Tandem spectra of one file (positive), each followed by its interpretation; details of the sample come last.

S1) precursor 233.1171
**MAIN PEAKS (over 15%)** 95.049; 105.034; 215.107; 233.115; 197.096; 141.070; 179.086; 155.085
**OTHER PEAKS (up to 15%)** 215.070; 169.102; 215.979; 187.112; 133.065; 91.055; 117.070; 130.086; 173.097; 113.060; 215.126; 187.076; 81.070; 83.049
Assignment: Ion formula C14H17O3+; adduct and structure open. RT 153 s.
Fragment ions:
233.115 = precursor
215.107 = C14H15O2+ (H2O lost)
197.096 = C14H13O+ (2 H2O lost)
187.112 = C13H15O+ (CH2O2 lost)
187.076 = C12H11O2+ (C2H6O lost)
179.086 = C14H11+ (3 H2O lost)
173.097 = C12H13O+ (C2H4O2 lost)
169.102 = C13H13+ (CH2O2 + H2O lost)
155.085 = C12H11+ (C2H6O3 lost)
141.070 = C11H9+ (C3H8O3 lost)
133.065 = C9H9O+
117.070 = C9H9+
113.060 = C6H9O2+
105.034 = C7H5O+
95.049 = C6H7O+
91.055 = C7H7+
83.049 = C5H7O+
81.070 = C6H9+

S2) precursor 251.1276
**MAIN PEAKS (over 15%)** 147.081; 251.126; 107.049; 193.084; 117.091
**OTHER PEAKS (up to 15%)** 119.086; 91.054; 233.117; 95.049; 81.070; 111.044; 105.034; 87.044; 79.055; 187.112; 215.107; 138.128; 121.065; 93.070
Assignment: Ion formula C14H19O4+; adduct and structure open. RT 148 s.
Fragment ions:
251.126 = precursor
233.117 = C14H17O3+ (H2O lost)
147.081 = C10H11O+
119.086 = C9H11+
117.091 = C6H13O2+
107.049 = C7H7O+
95.049 = C6H7O+
91.054 = C7H7+
81.070 = C6H9+

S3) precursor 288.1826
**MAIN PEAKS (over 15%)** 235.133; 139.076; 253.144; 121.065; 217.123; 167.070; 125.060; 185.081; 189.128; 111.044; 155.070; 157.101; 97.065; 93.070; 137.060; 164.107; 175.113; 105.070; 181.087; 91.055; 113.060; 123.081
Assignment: Ion C14H26NO5+, likely [M+NH4]+ of C14H22O5; structure open. RT 139 s.
Fragment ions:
253.144 = C14H21O4+ (H2O + NH3 lost)
235.133 = C14H19O3+ (2 H2O + NH3 lost)
217.123 = C14H17O2+ (H9NO3 lost)
189.128 = C13H17O+ (CH9NO4 lost)
185.081 = C9H13O4+
175.113 = C12H15O+
157.101 = C12H13+
155.070 = C8H11O3+
139.076 = C8H11O2+
137.060 = C8H9O2+
125.060 = C7H9O2+
123.081 = C8H11O+
121.065 = C8H9O+
113.060 = C6H9O2+
111.044 = C6H7O2+
105.070 = C8H9+
97.065 = C6H9O+
93.070 = C7H9+
91.055 = C7H7+

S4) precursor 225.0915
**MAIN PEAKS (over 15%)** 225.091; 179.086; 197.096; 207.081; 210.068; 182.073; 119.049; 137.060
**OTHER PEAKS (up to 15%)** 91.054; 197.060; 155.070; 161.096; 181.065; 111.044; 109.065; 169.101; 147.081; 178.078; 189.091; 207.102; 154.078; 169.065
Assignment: Ion formula C15H13O2+; adduct and structure open. RT 140 s.
Fragment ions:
225.091 = precursor
207.081 = C15H11O+ (H2O lost)
197.096 = C14H13O+ (CO lost)
197.060 = C13H9O2+ (C2H4 lost)
181.065 = C13H9O+ (C2H4O lost)
179.086 = C14H11+ (CH2O2 lost)
169.101 = C13H13+ (C2O2 lost)
169.065 = C12H9O+ (C3H4O lost)
137.060 = C8H9O2+ (C7H4 lost)
119.049 = C8H7O+
111.044 = C6H7O2+
109.065 = C7H9O+
91.054 = C7H7+

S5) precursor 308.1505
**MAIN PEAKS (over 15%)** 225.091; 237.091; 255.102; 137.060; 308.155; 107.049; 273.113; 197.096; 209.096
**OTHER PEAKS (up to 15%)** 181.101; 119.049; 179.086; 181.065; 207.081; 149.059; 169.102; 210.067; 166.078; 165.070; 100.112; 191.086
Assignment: Ion formula C16H22NO5+; adduct and structure open. RT 148 s.
Possible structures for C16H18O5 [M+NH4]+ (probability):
OCc1cc(Cc2cc(CO)c(O)c(CO)c2)ccc1O 13%
OCc1cc(Cc2cccc(CO)c2O)cc(CO)c1O 8%
OCc1cc(CO)c(O)c(Cc2cccc(CO)c2O)c1 8%
OCc1cccc(Oc2cccc(CO)c2CO)c1CO 3%
something else 68%
Fragment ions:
273.113 = C16H17O4+ (H2O + NH3 lost)
255.102 = C16H15O3+ (2 H2O + NH3 lost)
237.091 = C16H13O2+ (H9NO3 lost)
225.091 = C15H13O2+ (CH9NO3 lost)
209.096 = C15H13O+ (CH9NO4 lost)
207.081 = C15H11O+
197.096 = C14H13O+
181.101 = C14H13+
181.065 = C13H9O+
179.086 = C14H11+
169.102 = C13H13+
149.059 = C9H9O2+
137.060 = C8H9O2+
119.049 = C8H7O+
107.049 = C7H7O+

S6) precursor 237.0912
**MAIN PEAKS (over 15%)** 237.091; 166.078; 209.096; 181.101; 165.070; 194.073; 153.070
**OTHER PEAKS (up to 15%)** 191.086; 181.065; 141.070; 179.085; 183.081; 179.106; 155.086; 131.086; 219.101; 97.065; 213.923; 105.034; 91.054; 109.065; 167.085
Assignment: Ion formula C16H13O2+; adduct and structure open. RT 144 s.
Fragment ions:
237.091 = precursor
209.096 = C15H13O+ (CO lost)
191.086 = C15H11+ (CH2O2 lost)
183.081 = C13H11O+ (C3H2O lost)
181.101 = C14H13+ (C2O2 lost)
181.065 = C13H9O+ (C3H4O lost)
179.085 = C14H11+ (C2H2O2 lost)
167.085 = C13H11+ (C3H2O2 lost)
165.070 = C13H9+ (C3H4O2 lost)
155.086 = C12H11+ (C4H2O2 lost)
153.070 = C12H9+ (C4H4O2 lost)
141.070 = C11H9+ (C5H4O2 lost)
105.034 = C7H5O+
91.054 = C7H7+

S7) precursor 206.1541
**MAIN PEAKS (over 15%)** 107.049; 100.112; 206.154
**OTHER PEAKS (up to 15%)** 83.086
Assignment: Ion C13H20NO+, likely [M+H]+ of C13H19NO; structure open. Class: Phenols. RT 140 s.
Possible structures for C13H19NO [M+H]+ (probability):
2-[(cyclohexylamino)methyl]phenol, Oc1ccccc1CNC1CCCCC1 46%
something else 54%
Fragment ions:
206.154 = precursor
107.049 = C7H7O+ (C6H13N lost)
100.112 = C6H14N+

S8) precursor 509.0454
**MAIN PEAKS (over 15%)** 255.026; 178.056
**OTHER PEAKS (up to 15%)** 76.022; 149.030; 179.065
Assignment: No annotation. RT 152 s.

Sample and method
Source: Marinobacter
Instrument: Q Exactive
Preparation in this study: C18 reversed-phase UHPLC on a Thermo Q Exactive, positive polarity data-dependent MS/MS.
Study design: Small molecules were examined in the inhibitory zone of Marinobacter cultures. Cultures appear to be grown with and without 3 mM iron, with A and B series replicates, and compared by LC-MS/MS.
Project: Bacterial inhibitory zone exp 20190118
